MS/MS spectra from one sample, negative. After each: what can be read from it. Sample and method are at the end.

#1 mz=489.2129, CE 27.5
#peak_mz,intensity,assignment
59.014,11,C2H3O2-
71.014,8,C3H3O2-
85.029,4,C4H5O2-
89.024,3,
93.035,39,C6H5O-
101.024,4,C4H5O3-
113.024,3,
136.017,13,C7H4O3-•
137.024,100,C7H5O3-
137.097,9,C9H13O-
138.028,3,
151.040,5,C8H7O3-
179.035,67,C9H7O4-
209.045,28,C10H9O5-
239.056,82,C11H11O6-
240.060,4,
299.077,11,C13H15O8-
489.210,5,C26H33O9- (precursor)
-> C26H33O9-; most likely C26H34O9 as [M-H]-. No structure assigned. Confidence 0.99.

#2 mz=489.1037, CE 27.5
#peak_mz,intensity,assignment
57.034,17,C3H5O-
59.014,16,C2H3O2-
61.988,7,
71.014,12,C3H3O2-
72.993,9,C2HO3-
75.009,6,C2H3O3-
85.029,100,C4H5O2-
111.009,6,C5H3O3-
121.030,45,C7H5O2-
129.019,63,C5H5O4-
134.037,19,C8H6O2-•
147.030,21,C5H7O5-
160.017,7,
173.009,14,C6H5O6-
191.020,18,C6H7O7-
193.050,16,C10H9O4-
251.056,25,C12H11O6-
313.057,7,C13H13O9-
-> C23H21O12-; most likely C23H22O12 as [M-H]-. No structure assigned. Confidence 1.00.

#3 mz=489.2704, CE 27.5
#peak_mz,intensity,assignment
55.019,4,C3H3O-
57.034,3,C3H5O-
59.014,23,C2H3O2-
71.014,37,C3H3O2-
73.029,18,C3H5O2-
83.014,9,C4H3O2-
85.030,20,C4H5O2-
89.024,9,C3H5O3-
95.014,4,C5H3O2-
99.009,11,C4H3O3-
101.024,33,C4H5O3-
113.025,17,C5H5O3-
143.035,2,C6H7O4-
159.030,3,C6H7O5-
161.045,15,C6H9O5-
357.228,37,C19H33O6-
358.231,4,
489.270,100,C24H41O10- (precursor)
-> C24H41O10-; most likely C24H42O10 as [M-H]-. No structure assigned. Confidence 0.95.

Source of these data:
Organism listed for the study: Saraca dives
MS platform: Q Exactive
Dataset: Reference metabolome of Saraca dives, several tissues, redundant spectra removed
